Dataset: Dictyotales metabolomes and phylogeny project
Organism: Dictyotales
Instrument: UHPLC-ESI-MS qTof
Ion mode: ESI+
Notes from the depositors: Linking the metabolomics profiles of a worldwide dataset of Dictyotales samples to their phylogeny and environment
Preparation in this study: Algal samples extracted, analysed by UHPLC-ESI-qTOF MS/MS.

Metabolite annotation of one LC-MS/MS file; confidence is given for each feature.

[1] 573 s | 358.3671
Very strong, above 50% of base peak at m/z 340.357 [C22H46NO+ (loss of H2O)].
Strong, 15-50% at m/z 60.044 [C2H6NO+]	95.086 [C7H11+]	109.101 [C8H13+]	310.348 [C21H44N+ (loss of CH4O2)]	341.364	358.366 [C22H48NO2+ precursor].
Medium, 4-15% at m/z 55.053	57.069 [C4H9+]	67.053	69.069 [C5H9+]	81.070 [C6H9+]	83.085 [C6H11+]	97.101 [C7H13+]	123.116 [C9H15+]	296.336	311.349	322.345 [C22H44N+ (loss of 2 H2O)].
What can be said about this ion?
Likely formula C22H47NO2 ([M+H]+, ion C22H48NO2+). Estimated probability 0.97.

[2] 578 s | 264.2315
Very strong, above 50% of base peak at m/z 121.101 [C9H13+ (loss of C8H17NO)].
Strong, 15-50% at m/z 60.044 [C2H6NO+]	81.070 [C6H9+ (loss of C11H21NO)]	93.071 [C7H9+ (loss of C10H21NO)]	107.086 [C8H11+ (loss of C9H19NO)]	109.102 [C8H13+ (loss of C9H17NO)]	149.133 [C11H17+ (loss of C6H13NO)]	205.194 [C15H25+ (loss of C2H5NO)].
Medium, 4-15% at m/z 79.054 [C6H7+ (loss of C11H23NO)]	91.053	95.085 [C7H11+ (loss of C10H19NO)]	97.103	105.071	122.105	135.120	163.154	194.982	264.234 [C17H30NO+ precursor].
What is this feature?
The ion is C17H30NO+. Class: Prenol lipids. Estimated probability 1.00.
Possible structures for C17H29NO [M+H]+ (probability): CC(=O)NC1(C)CCC(C(C)=CC=CC(C)C)CC1, p=16%; CC(=O)NC(C)(CCC=C(C)C)C1CC=C(C)CC1 (in silico), p=6%; CC(=O)NC12CCCC(C)(CCC3C1CC3(C)C)C2, p=4%; something else, p=74%

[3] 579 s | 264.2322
Very strong, above 50% of base peak at m/z 121.101 [C9H13+ (loss of C8H17NO)].
Strong, 15-50% at m/z 60.044 [C2H6NO+]	81.069 [C6H9+ (loss of C11H21NO)]	93.070 [C7H9+ (loss of C10H21NO)]	95.086 [C7H11+ (loss of C10H19NO)]	149.132 [C11H17+ (loss of C6H13NO)]	205.195 [C15H25+ (loss of C2H5NO)].
Medium, 4-15% at m/z 79.054 [C6H7+ (loss of C11H23NO)]	91.055 [C7H7+ (loss of C10H23NO)]	107.084 [C8H11+ (loss of C9H19NO)]	109.102 [C8H13+ (loss of C9H17NO)]	119.083	122.104	123.119	135.117 [C10H15+ (loss of C7H15NO)]	206.204	264.235.
Weak, below 4% at m/z 105.069.
What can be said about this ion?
The ion is C17H30NO+. Estimated probability 1.00.
Possible structures for C17H29NO [M+H]+ (probability): CC(=O)NC1(C)CCC(C(C)=CC=CC(C)C)CC1, p=16%; CC(=O)NC(C)(CCC=C(C)C)C1CC=C(C)CC1 (in silico), p=6%; CC(=O)NC12CCCC(C)(CCC3C1CC3(C)C)C2, p=4%; something else, p=74%

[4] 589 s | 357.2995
Very strong, above 50% of base peak at m/z 95.086 [C7H11+]	265.252 [C18H33O+ (loss of C3H8O3)].
Strong, 15-50% at m/z 55.054 [C4H7+]	69.069 [C5H9+]	81.070 [C6H9+]	83.086 [C6H11+]	93.070 [C7H9+]	97.065 [C6H9O+]	97.101 [C7H13+]	107.085 [C8H11+]	109.101 [C8H13+]	121.101 [C9H13+]	135.117 [C10H15+]	149.131 [C11H17+]	247.242 [C18H31+ (loss of C3H10O4)]	248.246	266.255	339.288 [C21H39O3+ (loss of H2O)].
What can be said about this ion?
MG 18:1, C21H40O4, [M+H]+ (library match).

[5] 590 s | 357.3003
Very strong, above 50% of base peak at m/z 95.086 [C7H11+]	121.101 [C9H13+]	247.241 [C18H31+ (loss of C3H10O4)]	265.251 [C18H33O+ (loss of C3H8O3)]	339.290 [C21H39O3+ (loss of H2O)].
Strong, 15-50% at m/z 55.054 [C4H7+]	69.070 [C5H9+]	81.069 [C6H9+]	83.085 [C6H11+]	93.070 [C7H9+]	97.101 [C7H13+]	107.086 [C8H11+]	109.101 [C8H13+]	111.116 [C8H15+]	135.116 [C10H15+]	149.132 [C11H17+]	151.149	266.256.
What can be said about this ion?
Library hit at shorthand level: MG 18:1 | C21H40O4 | [M+H]+.

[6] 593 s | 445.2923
Very strong, above 50% of base peak at m/z 445.291 [C25H42NaO5+ precursor].
Strong, 15-50% at m/z 385.270 [C23H38NaO3+ (loss of C2H4O2)].
Medium, 4-15% at m/z 386.271.
Weak, below 4% at m/z 77.997	81.074	83.010	93.069	95.085	102.091	109.100	214.085	229.992	377.171	387.308	389.226	443.298	443.314	443.333.
What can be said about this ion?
Likely formula C25H42O5 ([M+Na]+, ion C25H42NaO5+). Estimated probability 0.95.

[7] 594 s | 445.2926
Very strong, above 50% of base peak at m/z 445.291 [C25H42NaO5+ precursor].
Strong, 15-50% at m/z 385.271 [C23H38NaO3+ (loss of C2H4O2)].
Medium, 4-15% at m/z 386.271	386.285.
Weak, below 4% at m/z 93.069	107.086	121.107	135.117	317.209	332.213	387.276	387.290.
Which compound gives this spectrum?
Likely formula C25H42O5 ([M+Na]+, ion C25H42NaO5+). Estimated probability 0.97.

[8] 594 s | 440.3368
Very strong, above 50% of base peak at m/z 95.085 [C7H11+]	107.086 [C8H11+]	109.102 [C8H13+]	119.086 [C9H11+]	121.101 [C9H13+]	147.118	271.242.
Strong, 15-50% at m/z 81.069 [C6H9+]	105.070 [C8H9+]	123.116 [C9H15+]	133.101 [C10H13+]	135.119	149.133 [C11H17+]	159.117 [C12H15+]	161.133 [C12H17+]	163.147 [C12H19+]	201.162 [C15H21+]	215.184.
What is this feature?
Likely formula C25H42O5 ([M+NH4]+, ion C25H46NO5+). Another ion of the same compound would help confirm this. Estimated probability 0.91.

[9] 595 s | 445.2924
Very strong, above 50% of base peak at m/z 445.292 [C25H42NaO5+ precursor].
Strong, 15-50% at m/z 385.271 [C23H38NaO3+ (loss of C2H4O2)].
Medium, 4-15% at m/z 386.275.
Weak, below 4% at m/z 171.964	387.278.
Annotation?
Likely formula C25H42O5 ([M+Na]+, ion C25H42NaO5+). Estimated probability 0.99.

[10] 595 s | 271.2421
Very strong, above 50% of base peak at m/z 81.069 [C6H9+ (loss of C14H22)]	93.069 [C7H9+ (loss of C13H22)]	95.086 [C7H11+ (loss of C13H20)]	105.070 [C8H9+ (loss of C12H22)]	107.086 [C8H11+ (loss of C12H20)]	109.102 [C8H13+ (loss of C12H18)]	119.087	149.133 [C11H17+ (loss of C9H14)]	159.116 [C12H15+ (loss of C8H16)]	180.080	271.241 [C20H31+ precursor].
Strong, 15-50% at m/z 121.101 [C9H13+ (loss of C11H18)]	123.116 [C9H15+ (loss of C11H16)]	133.100 [C10H13+ (loss of C10H18)]	147.117 [C11H15+ (loss of C9H16)]	161.132 [C12H17+ (loss of C8H14)]	201.166	215.183.
Annotation?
The ion is C20H31+. Estimated probability 1.00.

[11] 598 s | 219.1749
Very strong, above 50% of base peak at m/z 91.054 [C7H7+ (loss of C8H16O)]	93.070 [C7H9+ (loss of C8H14O)]	105.070 [C8H9+ (loss of C7H14O)]	119.085 [C9H11+ (loss of C6H12O)]	133.102 [C10H13+ (loss of C5H10O)]	175.148 [C13H19+ (loss of C2H4O)]	219.173 [C15H23O+ precursor].
Strong, 15-50% at m/z 95.086 [C7H11+ (loss of C8H12O)]	107.089	109.100 [C8H13+ (loss of C7H10O)]	131.085 [C10H11+ (loss of C5H12O)]	135.118	145.101 [C11H13+ (loss of C4H10O)]	147.119	159.115	161.095 [C11H13O+ (loss of C4H10)]	176.124	177.128.
What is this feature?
The ion is C15H23O+. Estimated probability 0.97.

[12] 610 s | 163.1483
Very strong, above 50% of base peak at m/z 107.086 [C8H11+ (loss of C4H8)].
Strong, 15-50% at m/z 79.060	81.072	91.053 [C7H7+ (loss of C5H12)]	93.069 [C7H9+ (loss of C5H10)]	95.086 [C7H11+ (loss of C5H8)]	105.069 [C8H9+ (loss of C4H10)]	121.101 [C9H13+ (loss of C3H6)]	121.106	163.152.
Medium, 4-15% at m/z 55.053	77.039 [C6H5+ (loss of C6H14)]	79.054 [C6H7+ (loss of C6H12)]	83.086 [C6H11+ (loss of C6H8)]	87.072	92.060	95.048	135.115.
Identity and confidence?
The ion is C12H19+. Estimated probability 0.93.

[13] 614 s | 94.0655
Very strong, above 50% of base peak at m/z 94.065 [C6H8N+ precursor].
Strong, 15-50% at m/z 53.039 [C4H5+ (loss of C2H3N)].
Medium, 4-15% at m/z 52.031	67.054 [C5H7+ (loss of HCN)]	68.059	78.035 [C5H4N+ (loss of CH4)]	92.049.
Weak, below 4% at m/z 51.022	55.054 [C4H7+ (loss of C2HN)]	71.029	76.932	77.033	79.040	80.061	81.942.
What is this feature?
The ion is C6H8N+. Class: Pyridines and derivatives. Estimated probability 1.00.

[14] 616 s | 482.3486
Very strong, above 50% of base peak at m/z 109.101 [C8H13+]	271.241 [C20H31+].
Strong, 15-50% at m/z 93.070 [C7H9+]	95.085 [C7H11+]	107.086 [C8H11+]	119.085 [C9H11+]	121.100 [C9H13+]	123.116 [C9H15+]	135.117 [C10H15+]	147.116 [C11H15+]	149.132 [C11H17+]	159.065 [C7H11O4+]	159.117 [C12H15+]	161.132 [C12H17+]	175.148 [C13H19+]	201.164 [C15H21+]	215.179 [C16H23+]	283.173.
What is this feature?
Likely formula C27H44O6 ([M+NH4]+, ion C27H48NO6+). Estimated probability 0.95.

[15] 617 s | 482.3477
Very strong, above 50% of base peak at m/z 109.101 [C8H13+]	135.117 [C10H15+]	271.241 [C20H31+].
Strong, 15-50% at m/z 95.085 [C7H11+]	105.070 [C8H9+]	107.086 [C8H11+]	119.085 [C9H11+]	121.101 [C9H13+]	123.117 [C9H15+]	147.116 [C11H15+]	149.132 [C11H17+]	159.065 [C7H11O4+]	159.116 [C12H15+]	161.132 [C12H17+]	175.148 [C13H19+]	189.163 [C14H21+]	201.163 [C15H21+]	215.179 [C16H23+].
Identity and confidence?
Likely formula C27H44O6 ([M+NH4]+, ion C27H48NO6+). Class: Prenol lipids. Estimated probability 0.95.

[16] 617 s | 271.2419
Very strong, above 50% of base peak at m/z 107.086 [C8H11+ (loss of C12H20)]	109.101 [C8H13+ (loss of C12H18)]	119.085 [C9H11+ (loss of C11H20)]	147.116 [C11H15+ (loss of C9H16)]	271.242 [C20H31+ precursor].
Strong, 15-50% at m/z 81.070 [C6H9+ (loss of C14H22)]	93.070 [C7H9+ (loss of C13H22)]	95.085 [C7H11+ (loss of C13H20)]	105.071	121.101 [C9H13+ (loss of C11H18)]	131.084 [C10H11+ (loss of C10H20)]	133.101 [C10H13+ (loss of C10H18)]	145.101 [C11H13+ (loss of C9H18)]	159.116 [C12H15+ (loss of C8H16)]	161.132 [C12H17+ (loss of C8H14)]	187.149 [C14H19+ (loss of C6H12)]	201.163 [C15H21+ (loss of C5H10)]	215.181.
Identity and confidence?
The ion is C20H31+. Estimated probability 1.00.

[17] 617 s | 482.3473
Very strong, above 50% of base peak at m/z 109.101 [C8H13+]	271.242 [C20H31+].
Strong, 15-50% at m/z 95.086 [C7H11+]	107.086 [C8H11+]	119.086 [C9H11+]	121.101 [C9H13+]	123.117 [C9H15+]	133.100 [C10H13+]	135.117 [C10H15+]	147.117 [C11H15+]	149.133 [C11H17+]	159.065 [C7H11O4+]	159.116 [C12H15+]	161.132 [C12H17+]	175.149 [C13H19+]	189.163 [C14H21+]	201.164 [C15H21+]	215.179 [C16H23+].
What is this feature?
Likely formula C27H44O6 ([M+NH4]+, ion C27H48NO6+). Class: Prenol lipids. Estimated probability 0.95.

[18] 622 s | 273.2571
Very strong, above 50% of base peak at m/z 81.070 [C6H9+ (loss of C14H24)]	93.070 [C7H9+ (loss of C13H24)]	95.086 [C7H11+ (loss of C13H22)]	107.086 [C8H11+ (loss of C12H22)]	109.101 [C8H13+ (loss of C12H20)]	121.101 [C9H13+ (loss of C11H20)]	123.117 [C9H15+ (loss of C11H18)]	149.133 [C11H17+ (loss of C9H16)].
Strong, 15-50% at m/z 105.070 [C8H9+ (loss of C12H24)]	119.086 [C9H11+ (loss of C11H22)]	133.101 [C10H13+ (loss of C10H20)]	135.117 [C10H15+ (loss of C10H18)]	147.116 [C11H15+ (loss of C9H18)]	161.132 [C12H17+ (loss of C8H16)]	163.148 [C12H19+ (loss of C8H14)]	177.165	217.196 [C16H25+ (loss of C4H8)]	273.258 [C20H33+ precursor].
Best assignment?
The ion is C20H33+. Estimated probability 1.00.

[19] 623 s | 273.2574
Very strong, above 50% of base peak at m/z 81.070 [C6H9+ (loss of C14H24)]	93.070 [C7H9+ (loss of C13H24)]	95.085 [C7H11+ (loss of C13H22)]	107.086 [C8H11+ (loss of C12H22)]	109.101 [C8H13+ (loss of C12H20)]	121.101 [C9H13+ (loss of C11H20)]	123.117 [C9H15+ (loss of C11H18)]	149.132 [C11H17+ (loss of C9H16)]	273.257 [C20H33+ precursor].
Strong, 15-50% at m/z 55.054 [C4H7+]	69.070 [C5H9+]	105.070 [C8H9+ (loss of C12H24)]	119.085 [C9H11+ (loss of C11H22)]	133.101 [C10H13+ (loss of C10H20)]	135.116 [C10H15+ (loss of C10H18)]	161.133 [C12H17+ (loss of C8H16)]	163.148 [C12H19+ (loss of C8H14)]	217.195 [C16H25+ (loss of C4H8)].
Identity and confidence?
The ion is C20H33+. Estimated probability 1.00.

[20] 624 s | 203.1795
Very strong, above 50% of base peak at m/z 91.054 [C7H7+ (loss of C8H16)]	105.070 [C8H9+ (loss of C7H14)]	147.117 [C11H15+ (loss of C4H8)].
Strong, 15-50% at m/z 79.054 [C6H7+ (loss of C9H16)]	81.070 [C6H9+ (loss of C9H14)]	93.069 [C7H9+ (loss of C8H14)]	95.085 [C7H11+ (loss of C8H12)]	107.086 [C8H11+ (loss of C7H12)]	109.101 [C8H13+ (loss of C7H10)]	117.070 [C9H9+ (loss of C6H14)]	119.086 [C9H11+ (loss of C6H12)]	121.101 [C9H13+ (loss of C6H10)]	131.086 [C10H11+ (loss of C5H12)]	133.102 [C10H13+ (loss of C5H10)]	145.101 [C11H13+ (loss of C4H10)]	160.126	161.133 [C12H17+ (loss of C3H6)]	203.179 [C15H23+ precursor].
Annotation?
The ion is C15H23+. Estimated probability 1.00.

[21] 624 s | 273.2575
Very strong, above 50% of base peak at m/z 81.070 [C6H9+ (loss of C14H24)]	93.070 [C7H9+ (loss of C13H24)]	95.086 [C7H11+ (loss of C13H22)]	107.085 [C8H11+ (loss of C12H22)]	109.101 [C8H13+ (loss of C12H20)]	121.101 [C9H13+ (loss of C11H20)]	149.132 [C11H17+ (loss of C9H16)]	163.148 [C12H19+ (loss of C8H14)]	273.258 [C20H33+ precursor].
Strong, 15-50% at m/z 55.054 [C4H7+]	67.054 [C5H7+]	69.070 [C5H9+]	105.070 [C8H9+ (loss of C12H24)]	119.085 [C9H11+ (loss of C11H22)]	123.117 [C9H15+ (loss of C11H18)]	133.101 [C10H13+ (loss of C10H20)]	135.117 [C10H15+ (loss of C10H18)]	217.195 [C16H25+ (loss of C4H8)].
What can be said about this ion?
The ion is C20H33+. Estimated probability 1.00.

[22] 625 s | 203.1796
Very strong, above 50% of base peak at m/z 81.070 [C6H9+ (loss of C9H14)]	105.070 [C8H9+ (loss of C7H14)]	119.086 [C9H11+ (loss of C6H12)]	147.117 [C11H15+ (loss of C4H8)].
Strong, 15-50% at m/z 69.070 [C5H9+ (loss of C10H14)]	79.054 [C6H7+ (loss of C9H16)]	91.054 [C7H7+ (loss of C8H16)]	93.070 [C7H9+ (loss of C8H14)]	95.086 [C7H11+ (loss of C8H12)]	107.086 [C8H11+ (loss of C7H12)]	109.102	117.070 [C9H9+ (loss of C6H14)]	121.102 [C9H13+ (loss of C6H10)]	131.085 [C10H11+ (loss of C5H12)]	133.101 [C10H13+ (loss of C5H10)]	145.102 [C11H13+ (loss of C4H10)]	161.131 [C12H17+ (loss of C3H6)]	203.180 [C15H23+ precursor].
What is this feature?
The ion is C15H23+. Estimated probability 1.00.

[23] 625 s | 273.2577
Very strong, above 50% of base peak at m/z 69.070 [C5H9+]	81.070 [C6H9+ (loss of C14H24)]	93.070 [C7H9+ (loss of C13H24)]	95.086 [C7H11+ (loss of C13H22)]	107.085 [C8H11+ (loss of C12H22)]	109.101 [C8H13+ (loss of C12H20)]	121.101 [C9H13+ (loss of C11H20)]	149.132 [C11H17+ (loss of C9H16)]	273.257 [C20H33+ precursor].
Strong, 15-50% at m/z 55.054 [C4H7+]	67.054 [C5H7+]	105.070 [C8H9+ (loss of C12H24)]	123.117 [C9H15+ (loss of C11H18)]	133.101 [C10H13+ (loss of C10H20)]	135.117 [C10H15+ (loss of C10H18)]	163.148 [C12H19+ (loss of C8H14)]	177.163 [C13H21+ (loss of C7H12)]	217.195 [C16H25+ (loss of C4H8)].
What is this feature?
The ion is C20H33+. Estimated probability 1.00.

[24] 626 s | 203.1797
Very strong, above 50% of base peak at m/z 81.069 [C6H9+ (loss of C9H14)]	91.054 [C7H7+ (loss of C8H16)]	105.070 [C8H9+ (loss of C7H14)]	119.085 [C9H11+ (loss of C6H12)]	147.117 [C11H15+ (loss of C4H8)].
Strong, 15-50% at m/z 69.070 [C5H9+ (loss of C10H14)]	93.070 [C7H9+ (loss of C8H14)]	95.085 [C7H11+ (loss of C8H12)]	107.085 [C8H11+ (loss of C7H12)]	109.102 [C8H13+ (loss of C7H10)]	117.070 [C9H9+ (loss of C6H14)]	121.101 [C9H13+ (loss of C6H10)]	131.085 [C10H11+ (loss of C5H12)]	133.102 [C10H13+ (loss of C5H10)]	145.102	160.124 [C12H16+•]	161.132 [C12H17+ (loss of C3H6)]	203.180 [C15H23+ precursor].
Annotation?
The ion is C15H23+. Estimated probability 1.00.

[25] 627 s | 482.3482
Very strong, above 50% of base peak at m/z 81.070 [C6H9+]	95.086 [C7H11+]	107.086 [C8H11+]	109.101 [C8H13+]	135.117 [C10H15+]	147.117 [C11H15+]	215.180 [C16H23+]	271.241 [C20H31+].
Strong, 15-50% at m/z 105.070 [C8H9+]	119.086 [C9H11+]	121.101 [C9H13+]	123.117 [C9H15+]	133.101 [C10H13+]	149.133 [C11H17+]	159.065 [C7H11O4+]	161.132 [C12H17+]	163.148 [C12H19+]	189.163 [C14H21+].
What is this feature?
Likely formula C27H44O6 ([M+NH4]+, ion C27H48NO6+). Estimated probability 0.95.

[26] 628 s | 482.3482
Very strong, above 50% of base peak at m/z 81.070 [C6H9+]	95.085 [C7H11+]	105.070 [C8H9+]	107.086 [C8H11+]	109.101 [C8H13+]	121.102 [C9H13+]	147.117 [C11H15+]	215.179 [C16H23+]	271.242 [C20H31+].
Strong, 15-50% at m/z 119.085 [C9H11+]	133.101 [C10H13+]	135.117 [C10H15+]	159.065 [C7H11O4+]	161.133	163.148 [C12H19+]	175.148 [C13H19+]	189.164 [C14H21+]	201.164 [C15H21+].
What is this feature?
Likely formula C27H44O6 ([M+NH4]+, ion C27H48NO6+). Estimated probability 0.95.

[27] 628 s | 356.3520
Very strong, above 50% of base peak at m/z 338.342 [C22H44NO+ (loss of H2O)].
Strong, 15-50% at m/z 83.085 [C6H11+]	97.101 [C7H13+]	321.315 [C22H41O+ (loss of H2O + NH3)]	339.346.
Medium, 4-15% at m/z 55.054 [C4H7+]	57.070 [C4H9+]	69.070 [C5H9+]	81.070 [C6H9+]	95.086 [C7H11+]	97.064 [C6H9O+]	100.076 [C5H10NO+]	109.102 [C8H13+]	111.116 [C8H15+]	114.091 [C6H12NO+]	121.102	135.116	303.305 [C22H39+ (loss of 2 H2O + NH3)].
What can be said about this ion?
The ion is C22H46NO2+. Estimated probability 1.00.

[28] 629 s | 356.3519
Very strong, above 50% of base peak at m/z 338.342 [C22H44NO+ (loss of H2O)].
Strong, 15-50% at m/z 57.069 [C4H9+]	83.085 [C6H11+]	97.101 [C7H13+]	321.316 [C22H41O+ (loss of H2O + NH3)]	339.344.
Medium, 4-15% at m/z 55.054 [C4H7+]	69.070 [C5H9+]	71.086 [C5H11+]	81.070 [C6H9+]	95.085 [C7H11+]	100.075 [C5H10NO+]	109.101 [C8H13+]	111.081 [C7H11O+]	111.117 [C8H15+]	114.091 [C6H12NO+]	135.115	303.305 [C22H39+ (loss of 2 H2O + NH3)].
What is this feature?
Likely formula C22H45NO2 ([M+H]+, ion C22H46NO2+). Estimated probability 0.87.

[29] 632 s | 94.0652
Very strong, above 50% of base peak at m/z 94.066 [C6H8N+ precursor].
Medium, 4-15% at m/z 51.022 [C4H3+ (loss of C2H5N)]	53.038 [C4H5+ (loss of C2H3N)]	92.049.
Weak, below 4% at m/z 52.018 [C3H2N+ (loss of C3H6)]	52.031	54.029	77.007	78.034 [C5H4N+ (loss of CH4)]	79.042 [C5H5N+•]	80.034	81.033	82.011.
Which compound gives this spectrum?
The ion is C6H8N+. Estimated probability 1.00.
